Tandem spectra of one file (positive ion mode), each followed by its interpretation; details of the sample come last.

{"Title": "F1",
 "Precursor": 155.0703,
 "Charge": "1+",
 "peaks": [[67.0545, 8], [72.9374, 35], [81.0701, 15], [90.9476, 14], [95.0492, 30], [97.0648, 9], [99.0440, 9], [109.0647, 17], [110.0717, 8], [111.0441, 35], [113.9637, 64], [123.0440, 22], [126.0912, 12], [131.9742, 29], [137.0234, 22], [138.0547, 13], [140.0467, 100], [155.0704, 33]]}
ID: Composition C8H11O3+; not identified further. Possibly formed in the source. RT 1.2 min.
Peak formulas, by exact mass: 67.0545 = C5H7+ loss of C3H4O3 | 81.0701 = C6H9+ loss of C2H2O3 | 95.0492 = C6H7O+ loss of C2H4O2 | 97.0648 = C6H9O+ loss of C2H2O2 | 99.0440 = C5H7O2+ loss of C3H4O | 109.0647 = C7H9O+ loss of CH2O2 | 111.0441 = C6H7O2+ loss of C2H4O | 123.0440 = C7H7O2+ loss of CH4O | 140.0467 = C7H8O3+• | 155.0704 = precursor

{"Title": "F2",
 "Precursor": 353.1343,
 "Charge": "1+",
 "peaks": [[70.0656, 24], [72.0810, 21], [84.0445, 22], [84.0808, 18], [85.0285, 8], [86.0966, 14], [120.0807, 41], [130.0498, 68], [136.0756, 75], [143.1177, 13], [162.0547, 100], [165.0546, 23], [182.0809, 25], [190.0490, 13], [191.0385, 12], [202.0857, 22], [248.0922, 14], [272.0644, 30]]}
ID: Likely formula C16H20N2O7 ([M+H]+, ion C16H21N2O7+). RT 1.2 min.
Peak formulas, by exact mass: 70.0656 = C4H8N+ | 72.0810 = C4H10N+ | 84.0445 = C4H6NO+ | 84.0808 = C5H10N+ | 85.0285 = C4H5O2+ | 86.0966 = C5H12N+ | 120.0807 = C8H10N+ | 130.0498 = C5H8NO3+ | 136.0756 = C8H10NO+ | 143.1177 = C7H15N2O+ | 162.0547 = C9H8NO2+ | 165.0546 = C9H9O3+ | 182.0809 = C9H12NO3+ | 190.0490 = C10H8NO3+ | 202.0857 = C12H12NO2+ | 248.0922 = C13H14NO4+ | 272.0644 = C10H12N2O7+•
Candidates for C16H20N2O7 [M+H]+, with the chance of each: CC(=O)NC(CCC(=O)NC(Cc1ccc(O)cc1)C(=O)O)C(=O)O (in silico), p=0.20 | not listed, p=0.80

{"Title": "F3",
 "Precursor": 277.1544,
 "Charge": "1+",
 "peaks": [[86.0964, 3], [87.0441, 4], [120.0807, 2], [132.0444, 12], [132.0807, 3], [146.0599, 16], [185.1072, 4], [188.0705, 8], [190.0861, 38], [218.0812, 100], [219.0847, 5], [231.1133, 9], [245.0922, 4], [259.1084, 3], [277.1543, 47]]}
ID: Best ion formula, uncertain: C15H21N2O3+. RT 1.2 min.
Peak formulas, by exact mass: 132.0444 = C8H6NO+ | 146.0599 = C9H8NO+ | 188.0705 = C11H10NO2+ loss of C4H11NO | 190.0861 = C11H12NO2+ loss of C4H9NO | 218.0812 = C12H12NO3+ loss of C3H9N | 231.1133 = C13H15N2O2+ loss of C2H6O | 277.1543 = precursor
Candidates for C15H21N2O3 [M]+, with the chance of each: C[N+](C)(C)CCOC(=O)CC1C(=O)Nc2ccccc21 (in silico), p=0.13 | not listed, p=0.87

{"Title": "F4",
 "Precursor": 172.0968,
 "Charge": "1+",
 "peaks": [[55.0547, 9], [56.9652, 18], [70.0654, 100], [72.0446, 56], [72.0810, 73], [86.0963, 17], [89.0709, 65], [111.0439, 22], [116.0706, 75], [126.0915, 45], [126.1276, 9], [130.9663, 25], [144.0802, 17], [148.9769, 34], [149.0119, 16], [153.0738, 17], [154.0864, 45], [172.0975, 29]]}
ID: Likely formula C8H13NO3 ([M+H]+, ion C8H14NO3+). RT 1.3 min.
Peak formulas, by exact mass: 55.0547 = C4H7+ | 70.0654 = C4H8N+ | 72.0446 = C3H6NO+ | 72.0810 = C4H10N+ | 86.0963 = C5H12N+ loss of C3H2O3 | 111.0439 = C6H7O2+ loss of C2H7NO | 116.0706 = C5H10NO2+ loss of C3H4O | 126.0915 = C7H12NO+ loss of CH2O2 | 154.0864 = C8H12NO2+ loss of H2O | 172.0975 = precursor
Candidates for C8H13NO3 [M+H]+, with the chance of each: 1-propanoylproline, CCC(=O)N1CCCC1C(=O)O, p=0.14 | not listed, p=0.86

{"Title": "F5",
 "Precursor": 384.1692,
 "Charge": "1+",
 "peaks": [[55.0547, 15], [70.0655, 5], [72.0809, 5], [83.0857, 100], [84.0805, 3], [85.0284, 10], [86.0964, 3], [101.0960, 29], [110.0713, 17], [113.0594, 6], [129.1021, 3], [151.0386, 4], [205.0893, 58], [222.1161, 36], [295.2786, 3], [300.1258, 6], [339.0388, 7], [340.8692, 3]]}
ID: Likely formula C15H29NO8S ([M+H]+, ion C15H30NO8S+). RT 1.3 min.
Peak formulas, by exact mass: 55.0547 = C4H7+ | 70.0655 = C4H8N+ | 72.0809 = C4H10N+ | 83.0857 = C6H11+ | 85.0284 = C4H5O2+ | 101.0960 = C6H13O+ | 113.0594 = C6H9O2+ | 205.0893 = C9H17O3S+ | 222.1161 = C9H20NO3S+ | 300.1258 = C14H22NO4S+ loss of CH8O4
Candidates for C15H29NO8S [M+H]+, with the chance of each: NC(CSCCCCCCOC1OC(CO)C(O)C(O)C1O)C(=O)O (in silico), p=0.18 | not listed, p=0.82

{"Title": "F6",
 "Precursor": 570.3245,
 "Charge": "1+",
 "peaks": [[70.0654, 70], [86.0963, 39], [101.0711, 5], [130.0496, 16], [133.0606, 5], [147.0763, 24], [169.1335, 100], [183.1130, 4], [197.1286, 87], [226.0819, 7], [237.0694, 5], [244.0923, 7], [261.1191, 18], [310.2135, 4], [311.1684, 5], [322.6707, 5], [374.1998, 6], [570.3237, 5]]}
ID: Likely formula C25H43N7O8 ([M+H]+, ion C25H44N7O8+). RT 1.3 min.
Peak formulas, by exact mass: 70.0654 = C4H8N+ | 86.0963 = C5H12N+ | 101.0711 = C4H9N2O+ | 130.0496 = C5H8NO3+ | 133.0606 = C4H9N2O3+ | 147.0763 = C5H11N2O3+ | 169.1335 = C9H17N2O+ | 197.1286 = C10H17N2O2+ | 226.0819 = C9H12N3O4+ | 244.0923 = C9H14N3O5+ | 261.1191 = C9H17N4O5+ | 374.1998 = C10H28N7O8+ | 570.3237 = precursor

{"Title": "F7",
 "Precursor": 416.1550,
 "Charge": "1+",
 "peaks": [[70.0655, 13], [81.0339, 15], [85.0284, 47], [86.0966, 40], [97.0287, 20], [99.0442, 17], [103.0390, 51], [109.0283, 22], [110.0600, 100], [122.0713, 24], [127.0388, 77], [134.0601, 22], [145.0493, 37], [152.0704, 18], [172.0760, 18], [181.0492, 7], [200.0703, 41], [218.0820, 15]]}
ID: Composition C18H26NO10+; not identified further. RT 1.3 min.
Peak formulas, by exact mass: 70.0655 = C4H8N+ | 81.0339 = C5H5O+ | 85.0284 = C4H5O2+ | 86.0966 = C5H12N+ | 97.0287 = C5H5O2+ | 99.0442 = C5H7O2+ | 103.0390 = C4H7O3+ | 109.0283 = C6H5O2+ | 110.0600 = C6H8NO+ | 127.0388 = C6H7O3+ | 134.0601 = C8H8NO+ | 145.0493 = C6H9O4+ | 152.0704 = C8H10NO2+ | 172.0760 = C11H10NO+ | 181.0492 = C9H9O4+ | 200.0703 = C12H10NO2+ | 218.0820 = C12H12NO3+

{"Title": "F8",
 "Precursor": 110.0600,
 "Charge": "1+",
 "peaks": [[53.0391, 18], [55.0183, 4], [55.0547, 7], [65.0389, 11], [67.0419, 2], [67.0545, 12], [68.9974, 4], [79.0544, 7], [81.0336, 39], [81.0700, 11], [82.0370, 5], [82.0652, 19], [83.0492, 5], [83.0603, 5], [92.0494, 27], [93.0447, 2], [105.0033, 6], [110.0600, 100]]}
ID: Composition C6H8NO+; not identified further. Possibly an in-source product of F7. RT 1.4 min.
Peak formulas, by exact mass: 53.0391 = C4H5+ loss of C2H3NO | 55.0183 = C3H3O+ loss of C3H5N | 55.0547 = C4H7+ loss of C2HNO | 65.0389 = C5H5+ loss of CH3NO | 67.0545 = C5H7+ loss of HNCO | 81.0336 = C5H5O+ loss of CH3N | 82.0652 = C5H8N+ loss of CO | 83.0492 = C5H7O+ loss of HCN | 92.0494 = C6H6N+ loss of H2O | 110.0600 = precursor

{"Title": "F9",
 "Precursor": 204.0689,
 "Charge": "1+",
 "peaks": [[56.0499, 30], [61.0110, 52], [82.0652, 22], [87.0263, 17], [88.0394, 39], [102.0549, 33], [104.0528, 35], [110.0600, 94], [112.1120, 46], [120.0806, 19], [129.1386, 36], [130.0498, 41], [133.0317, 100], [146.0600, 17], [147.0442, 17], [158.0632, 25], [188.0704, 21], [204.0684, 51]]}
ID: Best ion formula, uncertain: C8H14NO3S+. RT 1.4 min.
Peak formulas, by exact mass: 56.0499 = C3H6N+ | 61.0110 = C2H5S+ | 82.0652 = C5H8N+ | 87.0263 = C4H7S+ | 88.0394 = C3H6NO2+ | 102.0549 = C4H8NO2+ | 104.0528 = C4H10NS+ | 110.0600 = C6H8NO+ loss of C2H6O2S | 112.1120 = C7H14N+ loss of CO3S | 120.0806 = C8H10N+ loss of H4O3S | 130.0498 = C5H8NO3+ loss of C3H6S | 133.0317 = C5H9O2S+ loss of C3H5NO | 158.0632 = C7H12NOS+ loss of CH2O2 | 204.0684 = precursor

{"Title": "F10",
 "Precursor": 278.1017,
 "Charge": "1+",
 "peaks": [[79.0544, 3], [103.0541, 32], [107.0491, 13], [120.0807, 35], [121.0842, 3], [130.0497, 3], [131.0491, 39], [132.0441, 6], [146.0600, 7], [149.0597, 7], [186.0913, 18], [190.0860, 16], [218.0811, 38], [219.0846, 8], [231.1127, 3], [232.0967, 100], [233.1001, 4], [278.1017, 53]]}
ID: Likely formula C14H15NO5 ([M+H]+, ion C14H16NO5+). RT 1.4 min.
Peak formulas, by exact mass: 103.0541 = C8H7+ | 107.0491 = C7H7O+ | 120.0807 = C8H10N+ | 131.0491 = C9H7O+ | 132.0441 = C8H6NO+ | 146.0600 = C9H8NO+ | 149.0597 = C9H9O2+ | 186.0913 = C12H12NO+ loss of C2H4O4 | 190.0860 = C11H12NO2+ loss of C3H4O3 | 218.0811 = C12H12NO3+ loss of C2H4O2 | 232.0967 = C13H14NO3+ loss of CH2O2 | 278.1017 = precursor
Candidates, with the chance of each: O=C(O)C1CCC(=O)N1C(Cc1ccccc1)C(=O)O as [M+H]+ (in silico), p=0.15 | O=C(O)C1CC(=O)N(C(Cc2ccccc2)C(=O)O)C1 as [M+H]+, p=0.08 | 2-[[(1R)-1-carboxy-2-phenylethyl]amino]pentanedioic acid, O=C(O)CCC(NC(Cc1ccccc1)C(=O)O)C(=O)O as [M+H-H2O]+, p=0.03 | not listed, p=0.74

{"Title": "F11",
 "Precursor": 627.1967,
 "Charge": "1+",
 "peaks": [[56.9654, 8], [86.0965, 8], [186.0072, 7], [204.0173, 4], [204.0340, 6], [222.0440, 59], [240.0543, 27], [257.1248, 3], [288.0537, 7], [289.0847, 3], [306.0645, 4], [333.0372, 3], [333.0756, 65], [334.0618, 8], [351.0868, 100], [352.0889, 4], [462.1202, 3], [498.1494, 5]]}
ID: Ion C32H33F2N2O7S+; neutral C32H32F2N2O7S, RDBE 17; structure open. RT 1.4 min.
Peak formulas, by exact mass: 86.0965 = C5H12N+ | 186.0072 = C3H8NO6S+ | 204.0340 = C4H11FNO5S+ | 222.0440 = C7H12NO5S+ | 240.0543 = C7H14NO6S+ | 306.0645 = C11H16NO7S+

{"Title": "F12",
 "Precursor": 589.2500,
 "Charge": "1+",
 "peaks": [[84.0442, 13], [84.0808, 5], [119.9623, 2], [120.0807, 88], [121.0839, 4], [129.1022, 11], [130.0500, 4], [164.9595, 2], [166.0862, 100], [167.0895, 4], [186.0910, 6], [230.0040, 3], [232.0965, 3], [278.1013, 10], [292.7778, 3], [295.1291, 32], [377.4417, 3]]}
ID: Composition C28H37N4O10+; not identified further. RT 1.4 min.
Peak formulas, by exact mass: 84.0442 = C4H6NO+ | 84.0808 = C5H10N+ | 120.0807 = C8H10N+ | 129.1022 = C6H13N2O+ | 166.0862 = C9H12NO2+ | 186.0910 = C12H12NO+ | 295.1291 = C14H19N2O5+
Candidates for C14H18N2O5 [2M+H]+, with the chance of each: Glutamylphenylalanine, NC(CCC(=O)NC(Cc1ccccc1)C(=O)O)C(=O)O, p=0.30 | not listed, p=0.70

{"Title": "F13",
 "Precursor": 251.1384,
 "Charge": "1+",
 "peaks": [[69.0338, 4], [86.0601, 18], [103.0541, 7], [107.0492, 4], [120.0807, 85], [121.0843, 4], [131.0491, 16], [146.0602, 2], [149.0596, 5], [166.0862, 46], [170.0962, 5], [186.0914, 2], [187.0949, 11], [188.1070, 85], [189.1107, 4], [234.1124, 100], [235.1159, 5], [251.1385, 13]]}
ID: Likely formula C13H18N2O3 ([M+H]+, ion C13H19N2O3+). Likely class: Carboxylic acids and derivatives. RT 1.4 min.
Peak formulas, by exact mass: 69.0338 = C4H5O+ | 86.0601 = C4H8NO+ | 103.0541 = C8H7+ | 120.0807 = C8H10N+ | 131.0491 = C9H7O+ | 149.0596 = C9H9O2+ | 166.0862 = C9H12NO2+ loss of C4H7NO | 170.0962 = C12H12N+ loss of CH7NO3 | 188.1070 = C12H14NO+ loss of CH5NO2 | 234.1124 = C13H16NO3+ loss of NH3 | 251.1385 = precursor
Candidates for C13H18N2O3 [M+H]+, with the chance of each: 2-(4-aminobutanoylamino)-3-phenylpropanoic acid, NCCCC(=O)NC(Cc1ccccc1)C(=O)O (in silico), p=0.21 | not listed, p=0.79

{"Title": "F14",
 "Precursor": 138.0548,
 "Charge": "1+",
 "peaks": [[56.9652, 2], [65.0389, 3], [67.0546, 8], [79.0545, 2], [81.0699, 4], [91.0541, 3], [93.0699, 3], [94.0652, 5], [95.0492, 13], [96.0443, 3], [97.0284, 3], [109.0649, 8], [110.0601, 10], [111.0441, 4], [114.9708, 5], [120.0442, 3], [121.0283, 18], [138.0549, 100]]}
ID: Composition C7H8NO2+; not identified further. RT 1.4 min.
Peak formulas, by exact mass: 65.0389 = C5H5+ loss of C2H3NO2 | 67.0546 = C5H7+ loss of C2HNO2 | 79.0545 = C6H7+ loss of CHNO2 | 94.0652 = C6H8N+ loss of CO2 | 95.0492 = C6H7O+ loss of HNCO | 96.0443 = C5H6NO+ loss of C2H2O | 97.0284 = C5H5O2+ loss of C2H3N | 110.0601 = C6H8NO+ loss of CO | 111.0441 = C6H7O2+ loss of HCN | 120.0442 = C7H6NO+ loss of H2O | 121.0283 = C7H5O2+ loss of NH3 | 138.0549 = precursor

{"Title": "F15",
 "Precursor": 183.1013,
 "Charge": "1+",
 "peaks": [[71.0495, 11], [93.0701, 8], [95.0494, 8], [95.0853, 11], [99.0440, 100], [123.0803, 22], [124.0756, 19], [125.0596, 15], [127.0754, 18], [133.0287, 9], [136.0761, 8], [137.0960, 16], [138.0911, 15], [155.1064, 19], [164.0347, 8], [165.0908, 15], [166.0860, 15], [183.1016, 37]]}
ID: Composition C10H15O3+; not identified further. RT 1.5 min.
Peak formulas, by exact mass: 71.0495 = C4H7O+ | 93.0701 = C7H9+ loss of C3H6O3 | 95.0494 = C6H7O+ loss of C4H8O2 | 95.0853 = C7H11+ loss of C3H4O3 | 99.0440 = C5H7O2+ loss of C5H8O | 123.0803 = C8H11O+ loss of C2H4O2 | 125.0596 = C7H9O2+ loss of C3H6O | 127.0754 = C7H11O2+ loss of C3H4O | 137.0960 = C9H13O+ loss of CH2O2 | 155.1064 = C9H15O2+ loss of CO | 165.0908 = C10H13O2+ loss of H2O | 183.1016 = precursor

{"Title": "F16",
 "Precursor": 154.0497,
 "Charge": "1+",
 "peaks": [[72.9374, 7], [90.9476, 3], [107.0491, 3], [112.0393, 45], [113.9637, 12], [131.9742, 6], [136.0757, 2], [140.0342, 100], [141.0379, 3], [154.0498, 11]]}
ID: Likely formula C7H7NO3 ([M+H]+, ion C7H8NO3+). RT 1.6 min.
Peak formulas, by exact mass: 112.0393 = C5H6NO2+ loss of C2H2O | 140.0342 = C6H6NO3+ loss of CH2 | 154.0498 = precursor

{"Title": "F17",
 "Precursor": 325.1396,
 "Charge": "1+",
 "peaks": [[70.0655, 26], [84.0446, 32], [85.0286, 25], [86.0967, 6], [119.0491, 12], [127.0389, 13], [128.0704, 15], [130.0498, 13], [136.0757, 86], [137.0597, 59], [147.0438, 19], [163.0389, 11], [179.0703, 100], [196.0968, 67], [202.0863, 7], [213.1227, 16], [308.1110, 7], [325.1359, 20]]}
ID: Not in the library, but it fragments like Glutamyltyrosine (NC(CCC(O)=NC(Cc1ccc(O)cc1)C(=O)O)C(=O)O) offset by +14.0157 = +CH2. So [M+H]+ of C15H20N2O6. The formula is firmer than the structure. RT 1.6 min.
Peak formulas, by exact mass: 84.0446 = C4H6NO+ | 119.0491 = C8H7O+ | 130.0498 = C5H8NO3+ | 136.0757 = C8H10NO+ | 137.0597 = C8H9O2+ | 147.0438 = C9H7O2+ | 179.0703 = C10H11O3+ | 196.0968 = C10H14NO3+ | 202.0863 = C12H12NO2+ | 325.1359 = precursor

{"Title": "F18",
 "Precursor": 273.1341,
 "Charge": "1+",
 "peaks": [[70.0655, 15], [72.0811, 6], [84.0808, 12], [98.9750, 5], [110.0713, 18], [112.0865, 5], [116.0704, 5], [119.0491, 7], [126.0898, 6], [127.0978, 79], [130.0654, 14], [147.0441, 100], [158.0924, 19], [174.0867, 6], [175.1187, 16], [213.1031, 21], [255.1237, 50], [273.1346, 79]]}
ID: Likely formula C14H16N4O2 ([M+H]+, ion C14H17N4O2+). RT 1.7 min.
Peak formulas, by exact mass: 70.0655 = C4H8N+ | 72.0811 = C4H10N+ | 84.0808 = C5H10N+ | 110.0713 = C5H8N3+ | 112.0865 = C5H10N3+ | 116.0704 = C5H10NO2+ | 119.0491 = C8H7O+ | 127.0978 = C5H11N4+ | 130.0654 = C9H8N+ | 147.0441 = C9H7O2+ | 158.0924 = C6H12N3O2+ | 213.1031 = C13H13N2O+ loss of CH4N2O | 255.1237 = C14H15N4O+ loss of H2O | 273.1346 = precursor

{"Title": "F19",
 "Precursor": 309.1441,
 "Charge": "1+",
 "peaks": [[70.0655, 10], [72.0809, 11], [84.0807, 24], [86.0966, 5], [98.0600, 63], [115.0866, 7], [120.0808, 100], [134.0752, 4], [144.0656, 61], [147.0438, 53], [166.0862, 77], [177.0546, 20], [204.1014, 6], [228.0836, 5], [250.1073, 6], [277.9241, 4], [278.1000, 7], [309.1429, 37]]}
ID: Likely formula C15H20N2O5 ([M+H]+, ion C15H21N2O5+). RT 1.7 min.
Peak formulas, by exact mass: 70.0655 = C4H8N+ | 72.0809 = C4H10N+ | 84.0807 = C5H10N+ | 86.0966 = C5H12N+ | 98.0600 = C5H8NO+ | 115.0866 = C5H11N2O+ | 120.0808 = C8H10N+ | 144.0656 = C6H10NO3+ | 147.0438 = C9H7O2+ | 166.0862 = C9H12NO2+ | 177.0546 = C10H9O3+ | 204.1014 = C12H14NO2+ | 250.1073 = C13H16NO4+ loss of C2H5NO | 309.1429 = precursor
Candidates for C15H20N2O5 [M+H]+, with the chance of each: CNC(CCC(=O)NC(Cc1ccccc1)C(=O)O)C(=O)O (in silico), p=0.17 | not listed, p=0.83

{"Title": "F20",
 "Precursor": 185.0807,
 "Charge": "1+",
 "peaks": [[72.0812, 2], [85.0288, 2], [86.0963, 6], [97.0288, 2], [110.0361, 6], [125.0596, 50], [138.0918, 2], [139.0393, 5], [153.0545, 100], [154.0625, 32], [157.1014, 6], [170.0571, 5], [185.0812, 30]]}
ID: Putatively 3,4,5-Trimethoxyphenol (C9H12O4, [M+H]+): COc1cc(O)cc(OC)c1OC. RT 1.7 min.
Peak formulas, by exact mass: 125.0596 = C7H9O2+ loss of C2H4O2 | 139.0393 = C7H7O3+ loss of C2H6O | 153.0545 = C8H9O3+ loss of CH4O | 154.0625 = C8H10O3+• | 185.0812 = precursor

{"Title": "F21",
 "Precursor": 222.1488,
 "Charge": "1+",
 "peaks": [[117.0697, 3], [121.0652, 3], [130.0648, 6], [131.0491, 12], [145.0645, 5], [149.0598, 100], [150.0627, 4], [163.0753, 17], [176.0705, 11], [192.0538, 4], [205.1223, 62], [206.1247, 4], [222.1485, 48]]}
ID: Composition C13H20NO2+; not identified further. RT 1.7 min.
Peak formulas, by exact mass: 145.0645 = C10H9O+ loss of C3H11NO | 149.0598 = C9H9O2+ loss of C4H11N | 163.0753 = C10H11O2+ loss of C3H9N | 205.1223 = C13H17O2+ loss of NH3 | 222.1485 = precursor

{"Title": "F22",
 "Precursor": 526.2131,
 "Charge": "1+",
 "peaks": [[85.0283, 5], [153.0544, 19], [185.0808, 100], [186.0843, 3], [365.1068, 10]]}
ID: Composition C21H36NO14+; not identified further. RT 1.7 min.
Peak formulas, by exact mass: 85.0283 = C4H5O2+ | 153.0544 = C8H9O3+ | 185.0808 = C9H13O4+ | 365.1068 = C14H21O11+

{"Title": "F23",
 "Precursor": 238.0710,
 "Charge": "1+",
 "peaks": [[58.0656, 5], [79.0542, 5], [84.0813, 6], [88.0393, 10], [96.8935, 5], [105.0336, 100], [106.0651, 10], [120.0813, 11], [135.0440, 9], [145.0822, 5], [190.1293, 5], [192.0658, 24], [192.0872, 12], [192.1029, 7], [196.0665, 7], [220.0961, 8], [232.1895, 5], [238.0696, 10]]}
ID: Likely formula C11H11NO5 ([M+H]+, ion C11H12NO5+). RT 1.7 min.
Peak formulas, by exact mass: 58.0656 = C3H8N+ | 79.0542 = C6H7+ | 88.0393 = C3H6NO2+ | 105.0336 = C7H5O+ | 106.0651 = C7H8N+ | 120.0813 = C8H10N+ | 135.0440 = C8H7O2+ | 192.0658 = C10H10NO3+ loss of CH2O2 | 238.0696 = precursor
Candidates for C11H11NO5 [M+H]+, with the chance of each: Benzoyl-aspartic acid, O=C(O)CC(NC(=O)c1ccccc1)C(=O)O, p=0.49 | not listed, p=0.51

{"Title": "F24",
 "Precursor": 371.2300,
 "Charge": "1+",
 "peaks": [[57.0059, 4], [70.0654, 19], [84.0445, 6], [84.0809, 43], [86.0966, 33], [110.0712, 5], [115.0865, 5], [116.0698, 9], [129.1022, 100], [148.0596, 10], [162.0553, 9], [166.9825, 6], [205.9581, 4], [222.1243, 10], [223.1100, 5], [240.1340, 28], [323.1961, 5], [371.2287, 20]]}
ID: Composition C17H31N4O5+; not identified further. RT 1.8 min.
Peak formulas, by exact mass: 70.0654 = C4H8N+ | 84.0445 = C4H6NO+ | 84.0809 = C5H10N+ | 86.0966 = C5H12N+ | 110.0712 = C5H8N3+ | 115.0865 = C5H11N2O+ | 116.0698 = C5H10NO2+ | 129.1022 = C6H13N2O+ | 148.0596 = C5H10NO4+ | 162.0553 = C9H8NO2+ | 222.1243 = C11H16N3O2+ | 240.1340 = C11H18N3O3+ | 371.2287 = precursor
Candidates, with the chance of each: Glu-Lys-Leu, CC(C)CC(NC(=O)C(CCCCN)NC(=O)C(N)CCC(=O)O)C(=O)O as [M+H-H2O]+, p=0.06 | CC(C)CC(NC(=O)C(CCCCN)NC(=O)C1CCC(=O)N1)C(=O)O as [M+H]+ (in silico), p=0.04 | Glu-Lys-Ile, CCC(C)C(NC(=O)C(CCCCN)NC(=O)C(N)CCC(=O)O)C(=O)O as [M+H-H2O]+, p=0.04 | not listed, p=0.86

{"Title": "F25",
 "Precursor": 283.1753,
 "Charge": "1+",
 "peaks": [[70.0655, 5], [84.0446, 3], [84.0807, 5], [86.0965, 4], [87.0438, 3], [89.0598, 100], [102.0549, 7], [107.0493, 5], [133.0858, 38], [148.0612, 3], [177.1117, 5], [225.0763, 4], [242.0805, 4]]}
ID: [M+H]+ of C12H26O7: Hexaethylene glycol, OCCOCCOCCOCCOCCOCCO. RT 1.8 min.
Peak formulas, by exact mass: 89.0598 = C4H9O2+ from *CCOCCO | 107.0493 = C7H7O+ | 133.0858 = C6H13O3+ from *CCOCCOCCO | 177.1117 = C8H17O4+ from *CCOCCOCCOCCO
Candidates for C12H26O7 [M+H]+, with the chance of each: Hexaethylene glycol, OCCOCCOCCOCCOCCOCCO, p=0.92 | not listed, p=0.08

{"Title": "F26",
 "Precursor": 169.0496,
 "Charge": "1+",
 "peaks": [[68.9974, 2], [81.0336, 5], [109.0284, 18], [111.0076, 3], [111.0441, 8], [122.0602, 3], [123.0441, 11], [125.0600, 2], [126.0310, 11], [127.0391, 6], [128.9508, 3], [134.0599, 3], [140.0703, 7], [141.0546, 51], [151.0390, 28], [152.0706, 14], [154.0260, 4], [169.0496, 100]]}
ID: Composition C8H9O4+; not identified further. RT 1.8 min.
Peak formulas, by exact mass: 68.9974 = C3HO2+ | 81.0336 = C5H5O+ loss of C3H4O3 | 109.0284 = C6H5O2+ loss of C2H4O2 | 111.0076 = C5H3O3+ loss of C3H6O | 111.0441 = C6H7O2+ loss of C2H2O2 | 123.0441 = C7H7O2+ loss of CH2O2 | 125.0600 = C7H9O2+ loss of CO2 | 126.0310 = C6H6O3+• | 127.0391 = C6H7O3+ loss of C2H2O | 141.0546 = C7H9O3+ loss of CO | 151.0390 = C8H7O3+ loss of H2O | 169.0496 = precursor

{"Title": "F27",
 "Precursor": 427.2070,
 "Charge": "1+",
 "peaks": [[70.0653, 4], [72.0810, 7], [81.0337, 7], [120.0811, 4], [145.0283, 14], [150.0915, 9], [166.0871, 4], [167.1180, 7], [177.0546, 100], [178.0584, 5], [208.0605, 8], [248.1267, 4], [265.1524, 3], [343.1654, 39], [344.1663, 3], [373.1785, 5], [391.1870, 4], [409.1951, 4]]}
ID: Likely formula C20H30N2O8 ([M+H]+, ion C20H31N2O8+). Likely class: Cinnamic acids and derivatives. RT 1.8 min.
Peak formulas, by exact mass: 72.0810 = C4H10N+ | 81.0337 = C5H5O+ | 120.0811 = C8H10N+ | 145.0283 = C9H5O2+ | 150.0915 = C9H12NO+ | 166.0871 = C9H12NO2+ | 167.1180 = C9H15N2O+ | 177.0546 = C10H9O3+ | 208.0605 = C10H10NO4+ | 343.1654 = C19H23N2O4+ loss of CH8O4 | 391.1870 = C20H27N2O6+ loss of 2 H2O
Candidates for C20H30N2O8 [M+H]+, with the chance of each: COc1cc(C=CC(=O)NCCCCNCC(=O)C(O)C(O)C(O)CO)ccc1O (in silico), p=0.21 | not listed, p=0.79

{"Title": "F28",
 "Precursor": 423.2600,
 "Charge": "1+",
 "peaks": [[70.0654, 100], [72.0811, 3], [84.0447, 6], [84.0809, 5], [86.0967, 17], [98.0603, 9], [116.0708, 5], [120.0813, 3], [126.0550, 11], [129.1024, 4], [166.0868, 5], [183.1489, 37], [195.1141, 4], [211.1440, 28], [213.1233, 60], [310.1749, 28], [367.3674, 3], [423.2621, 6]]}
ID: Likely formula C21H34N4O5 ([M+H]+, ion C21H35N4O5+). RT 1.8 min.
Peak formulas, by exact mass: 70.0654 = C4H8N+ | 84.0447 = C4H6NO+ | 84.0809 = C5H10N+ | 86.0967 = C5H12N+ | 98.0603 = C5H8NO+ | 116.0708 = C5H10NO2+ | 126.0550 = C6H8NO2+ | 166.0868 = C9H12NO2+ | 183.1489 = C10H19N2O+ | 211.1440 = C11H19N2O2+ | 213.1233 = C10H17N2O3+ | 310.1749 = C15H24N3O4+ | 423.2621 = precursor
Candidates for C21H34N4O5 [M+H]+, with the chance of each: CC(C)CC(N)C(=O)N1CCCC1C(=O)N1CCCC1C(=O)N1CCCC1C(=O)O (in silico), p=0.12 | CCC(C)C(N)C(=O)N1CCCC1C(=O)N1CCCC1C(=O)N1CCCC1C(=O)O (in silico), p=0.09 | not listed, p=0.79

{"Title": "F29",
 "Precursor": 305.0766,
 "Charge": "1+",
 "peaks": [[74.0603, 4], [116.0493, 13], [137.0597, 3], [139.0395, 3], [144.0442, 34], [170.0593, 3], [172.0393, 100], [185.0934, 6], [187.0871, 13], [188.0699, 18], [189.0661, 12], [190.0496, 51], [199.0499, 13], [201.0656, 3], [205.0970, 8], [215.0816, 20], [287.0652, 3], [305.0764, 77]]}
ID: Likely formula C14H12N2O6 ([M+H]+, ion C14H13N2O6+). Likely class: Carboxylic acids and derivatives. RT 1.8 min.
Peak formulas, by exact mass: 116.0493 = C8H6N+ | 144.0442 = C9H6NO+ | 172.0393 = C10H6NO2+ | 187.0871 = C11H11N2O+ | 188.0699 = C11H10NO2+ | 189.0661 = C10H9N2O2+ | 190.0496 = C10H8NO3+ | 199.0499 = C11H7N2O2+ | 205.0970 = C11H13N2O2+ loss of C3O4 | 215.0816 = C12H11N2O2+ loss of C2H2O4 | 305.0764 = precursor
Candidates for C14H12N2O6 [M+H]+, with the chance of each: 2-(2-oxo-1,2-dihydroquinoline-4-carboxamido)succinic acid, O=C(O)CC(NC(=O)c1cc(O)nc2ccccc12)C(=O)O, p=0.30 | not listed, p=0.70

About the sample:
Source given for the study: C57BL/6N
MS platform: Q Exactive
Preparation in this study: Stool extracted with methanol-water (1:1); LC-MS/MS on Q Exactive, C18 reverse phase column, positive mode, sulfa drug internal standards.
Sample metadata: material: control food; extract: methanol-water (1:1); time: surgery; latitude and longitude as deposited: 42.06 N, 87.67 W; method: C18 reverse phase, positive mode, Q Exactive
Dataset: ONR Primary - Stool
Keywords: sleep, GNPS, ONR, Stool, Metabolomics
